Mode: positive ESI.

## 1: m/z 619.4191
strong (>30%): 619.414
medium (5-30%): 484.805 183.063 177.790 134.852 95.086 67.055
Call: Unassigned. tR 896 s.

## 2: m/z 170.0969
strong (>30%): 170.097 [precursor]
medium (5-30%): 93.058 [C6H7N+•] 92.050 [C6H6N+ (C6H6 lost)]
weak (<5%): 146.962 128.951 127.112 113.004 104.977 89.072 87.074 72.045 65.039 [C5H5+ (C7H7N lost)]
Call: The ion is C12H12N+. Likely class: Benzene and substituted derivatives. Confidence 1.00. tR 897 s.

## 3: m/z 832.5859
strong (>30%): 184.074 [C5H15NO4P+] 125.000 [C2H6O4P+] 86.097 [C5H12N+]
medium (5-30%): 146.982 71.074 60.082 [C3H10N+]
weak (<5%): 417.403 259.206 157.014 98.985 [H4O4P+] 60.020 56.050
Call: Lipid PC 40:7 (C48H82NO8P, [M+H]+); chains and positions are not fixed. Confidence 0.93. tR 898 s.

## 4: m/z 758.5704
strong (>30%): 184.074 [C5H15NO4P+] 86.097 [C5H12N+]
medium (5-30%): 758.572 [precursor] 125.000 [C2H6O4P+] 60.082 [C3H10N+]
weak (<5%): 104.108 98.985 71.074
Call: Fragments are those of a phosphatidylcholine. Mass fits PC 34:2, C42H80NO8P, as [M+H]+. Only the total of carbons and double bonds is known. tR 899 s.

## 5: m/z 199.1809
strong (>30%): 74.097 [C4H12N+ (C7H11NO lost)]
medium (5-30%): 199.181 [precursor] 100.076 [C5H10NO+ (C6H13N lost)] 90.978 83.086 [C6H11+ (C5H12N2O lost)] 72.045 [C3H6NO+ (C8H17N lost)] 55.055 [C4H7+ (C7H16N2O lost)]
weak (<5%): 158.155 [C9H20NO+ (C2H3N lost)] 117.103
Call: Ion C11H23N2O+, likely [M+H]+ of C11H22N2O; structure open. Likely class: Organic carbonic acids and derivatives. Confidence 0.95. tR 901 s.
Ranked candidates for C11H22N2O [M+H]+: 3-cyclohexyl-1,1-diethylurea, CCN(CC)C(=O)NC1CCCCC1, p=0.20; other, p=0.80

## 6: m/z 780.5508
strong (>30%): 780.551 [precursor] 184.074 146.982 [C2H5NaO4P+] 86.097 [C5H12N+] 81.071 [C6H9+] 67.055 [C5H7+] 57.071 [C4H9+]
medium (5-30%): 371.102 125.000 109.102 [C8H13+] 95.086 [C7H11+] 93.070 [C7H9+] 91.059 85.102 [C6H13+] 83.086 [C6H11+] 71.086 [C5H11+] 71.074 69.071 [C5H9+] 60.082 [C3H10N+] 56.050 [C3H6N+] 55.055 [C4H7+]
weak (<5%): 79.055 [C6H7+]
Call: Lipid PC 34:2 (C42H80NO8P, [M+Na]+); chains and positions are not fixed. This ion alone may not settle the call. Confidence 0.92. tR 903 s.

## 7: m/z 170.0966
strong (>30%): 170.097 [precursor]
medium (5-30%): 93.058 [C6H7N+•] 92.050 [C6H6N+ (C6H6 lost)] 72.045
weak (<5%): 146.962 135.962 89.072 83.086 65.039 [C5H5+ (C7H7N lost)] 60.045
Call: The ion is C12H12N+. Likely class: Benzene and substituted derivatives. Confidence 1.00. tR 904 s.

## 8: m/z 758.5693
strong (>30%): 184.074 [C5H15NO4P+] 125.000 [C2H6O4P+] 86.097 [C5H12N+]
medium (5-30%): 758.569 [precursor] 71.074 60.082 [C3H10N+]
weak (<5%): 104.108 98.985 56.050
Call: Fragments are those of a phosphatidylcholine. Mass fits PC 34:2, C42H80NO8P, as [M+H]+. Sum composition; the individual chains are not resolved. tR 906 s.

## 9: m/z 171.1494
strong (>30%): 171.149 [precursor] 89.072 [C3H9N2O+ (C6H10 lost)] 72.045 [C3H6NO+ (C6H13N lost)]
medium (5-30%): 83.086 [C6H11+ (C3H8N2O lost)] 55.055 [C4H7+ (C5H12N2O lost)]
weak (<5%): 70.986
Call: Ion C9H19N2O+, likely [M+H]+ of C9H18N2O; structure open. Confidence 0.90. tR 906 s.
Ranked candidates for C9H18N2O [M+H]+: 3-Cyclohexyl-1,1-dimethylurea, CN(C)C(=O)NC1CCCCC1, p=0.28; other, p=0.72

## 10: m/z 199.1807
strong (>30%): 74.097 [C4H12N+ (C7H11NO lost)]
medium (5-30%): 199.181 [precursor] 100.076 [C5H10NO+ (C6H13N lost)] 90.977 72.045 [C3H6NO+ (C8H17N lost)]
weak (<5%): 117.103 83.086 [C6H11+ (C5H12N2O lost)] 55.055 [C4H7+ (C7H16N2O lost)]
Call: Ion C11H23N2O+, likely [M+H]+ of C11H22N2O; structure open. Confidence 0.95. tR 907 s.
Ranked candidates for C11H22N2O [M+H]+: 3-cyclohexyl-1,1-diethylurea, CCN(CC)C(=O)NC1CCCCC1, p=0.20; other, p=0.80

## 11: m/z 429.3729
strong (>30%): 429.373 [precursor] 165.091 [C10H13O2+] 57.071 [C4H9+]
medium (5-30%): 205.123 [C13H17O2+] 191.107 [C12H15O2+] 177.091 [C11H13O2+] 163.112 [C11H15O+] 149.097 [C10H13O+] 95.086 [C7H11+] 85.102 [C6H13+] 81.071 [C6H9+] 71.086 [C5H11+] 69.071 [C5H9+] 67.055 [C5H7+] 55.055 [C4H7+]
weak (<5%): 324.788 187.112 [C13H15O+]
Call: The ion is C29H49O2+. Likely class: Prenol lipids. Confidence 0.98. tR 909 s.
Ranked candidates for C29H48O2 [M+H]+: Cc1c(C)c2c(c(C)c1O)CCC(C)(C=CCC(C)CCCC(C)CCCC(C)C)O2, p=0.26; other, p=0.74

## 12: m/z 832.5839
strong (>30%): 184.074 [C5H15NO4P+] 125.000 [C2H6O4P+] 86.097 [C5H12N+]
medium (5-30%): 146.982 81.070 [C6H9+] 71.074 67.055 [C5H7+] 60.082 [C3H10N+]
weak (<5%): 519.484 445.717 276.759 230.193 109.101 104.108 98.985 95.086 93.070 79.055 [C6H7+] 69.071 57.071 [C4H9+] 56.893 55.055 [C4H7+]
Call: Lipid PC 40:7 (C48H82NO8P, [M+H]+); chains and positions are not fixed. Confidence 0.92. tR 911 s.

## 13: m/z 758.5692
strong (>30%): 184.074 [C5H15NO4P+] 86.097 [C5H12N+]
medium (5-30%): 758.569 [precursor] 125.000 [C2H6O4P+] 60.082 [C3H10N+]
weak (<5%): 104.107 98.985 71.074
Call: phosphatidylcholine; PC 34:2; C42H80NO8P; [M+H]+. Sum composition; the individual chains are not resolved. tR 912 s.

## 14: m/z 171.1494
strong (>30%): 171.149 [precursor] 89.072 [C3H9N2O+ (C6H10 lost)] 72.045 [C3H6NO+ (C6H13N lost)]
medium (5-30%): 83.086 [C6H11+ (C3H8N2O lost)] 55.055 [C4H7+ (C5H12N2O lost)]
weak (<5%): 92.050
Call: Ion C9H19N2O+, likely [M+H]+ of C9H18N2O; structure open. Confidence 0.90. tR 912 s.
Ranked candidates for C9H18N2O [M+H]+: 3-Cyclohexyl-1,1-dimethylurea, CN(C)C(=O)NC1CCCCC1, p=0.28; other, p=0.72

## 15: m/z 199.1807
strong (>30%): 74.097 [C4H12N+ (C7H11NO lost)]
medium (5-30%): 199.181 [precursor] 100.076 [C5H10NO+ (C6H13N lost)] 90.977 72.045 [C3H6NO+ (C8H17N lost)] 55.055 [C4H7+ (C7H16N2O lost)]
weak (<5%): 158.154 117.102 83.086 [C6H11+ (C5H12N2O lost)]
Call: Ion C11H23N2O+, likely [M+H]+ of C11H22N2O; structure open. Confidence 0.95. tR 913 s.
Ranked candidates for C11H22N2O [M+H]+: 3-cyclohexyl-1,1-diethylurea, CCN(CC)C(=O)NC1CCCCC1, p=0.20; other, p=0.80

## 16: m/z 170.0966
strong (>30%): 170.097 [precursor]
medium (5-30%): 93.058 [C6H7N+•] 92.050 [C6H6N+ (C6H6 lost)]
weak (<5%): 89.072 72.045 69.071
Call: The ion is C12H12N+. Confidence 1.00. tR 916 s.

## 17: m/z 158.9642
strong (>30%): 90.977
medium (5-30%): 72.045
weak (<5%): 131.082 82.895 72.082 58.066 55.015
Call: Unassigned. tR 916 s.

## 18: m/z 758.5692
strong (>30%): 184.074 [C5H15NO4P+] 86.097 [C5H12N+]
medium (5-30%): 758.569 [precursor] 125.000 [C2H6O4P+] 71.074 60.082 [C3H10N+]
weak (<5%): 104.107 98.985 [H4O4P+]
Call: PC 34:2, C42H80NO8P, [M+H]+; phosphatidylcholine by its class-specific fragments. Sum composition; the individual chains are not resolved. tR 918 s.

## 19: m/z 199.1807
strong (>30%): 74.097 [C4H12N+ (C7H11NO lost)]
medium (5-30%): 199.181 [precursor] 100.076 [C5H10NO+ (C6H13N lost)] 90.977 83.086 [C6H11+ (C5H12N2O lost)] 72.045 [C3H6NO+ (C8H17N lost)] 55.055 [C4H7+ (C7H16N2O lost)]
weak (<5%): 158.154 [C9H20NO+ (C2H3N lost)]
Call: Ion C11H23N2O+, likely [M+H]+ of C11H22N2O; structure open. Likely class: Organic carbonic acids and derivatives. Confidence 0.94. tR 920 s.
Ranked candidates for C11H22N2O [M+H]+: 3-cyclohexyl-1,1-diethylurea, CCN(CC)C(=O)NC1CCCCC1, p=0.20; other, p=0.80

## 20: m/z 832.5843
strong (>30%): 184.073 [C5H15NO4P+] 125.000 [C2H6O4P+] 86.097 [C5H12N+]
medium (5-30%): 832.577 736.631 511.338 146.982 98.985 [H4O4P+] 71.074 60.082 [C3H10N+]
weak (<5%): 440.265 412.871 354.708 179.800 125.114 89.060 68.015 51.059
Call: Lipid PC 40:7 (C48H82NO8P, [M+H]+); chains and positions are not fixed. Confidence 0.92. tR 920 s.

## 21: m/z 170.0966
strong (>30%): 170.097 [precursor]
medium (5-30%): 93.058 [C6H7N+•] 92.050 [C6H6N+ (C6H6 lost)]
weak (<5%): 89.071 72.045 65.039 [C5H5+ (C7H7N lost)] 59.024
Call: The ion is C12H12N+. Likely class: Benzene and substituted derivatives. Confidence 1.00. tR 923 s.

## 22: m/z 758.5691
strong (>30%): 184.074 [C5H15NO4P+] 125.000 [C2H6O4P+] 86.097 [C5H12N+]
medium (5-30%): 758.569 [precursor] 71.074 60.082 [C3H10N+]
weak (<5%): 104.108 98.985
Call: PC 34:2, C42H80NO8P, [M+H]+; phosphatidylcholine by its class-specific fragments. Only the total of carbons and double bonds is known. tR 925 s.

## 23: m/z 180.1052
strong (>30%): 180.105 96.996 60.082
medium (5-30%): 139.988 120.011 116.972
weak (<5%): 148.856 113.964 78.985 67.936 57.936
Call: No confident match or formula. tR 926 s.

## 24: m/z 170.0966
strong (>30%): 170.097 [precursor]
medium (5-30%): 93.058 [C6H7N+•] 92.050 [C6H6N+ (C6H6 lost)]
weak (<5%): 110.976 89.071 72.045 69.071 65.039 [C5H5+ (C7H7N lost)] 63.071 61.079 55.055 [C4H7+ (C8H5N lost)] 54.995 54.010
Call: The ion is C12H12N+. Confidence 1.00. tR 929 s.

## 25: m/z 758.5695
strong (>30%): 184.074 [C5H15NO4P+] 86.097 [C5H12N+]
medium (5-30%): 758.570 [precursor] 125.000 [C2H6O4P+] 71.074 60.082 [C3H10N+]
weak (<5%): 104.108 98.985
Call: Fragments are those of a phosphatidylcholine. Mass fits PC 34:2, C42H80NO8P, as [M+H]+. tR 930 s.

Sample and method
Organism: Mus musculus
MS platform: Q Exactive
Preparation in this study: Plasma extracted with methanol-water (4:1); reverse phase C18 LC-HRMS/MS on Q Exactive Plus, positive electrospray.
Health: healthy
Material: blood plasma
Strain: C57Bl/6j
Treatment: control diet
Extract: methanol-water (4:1)
Method: C18 positive, Q Exactive Plus
Project: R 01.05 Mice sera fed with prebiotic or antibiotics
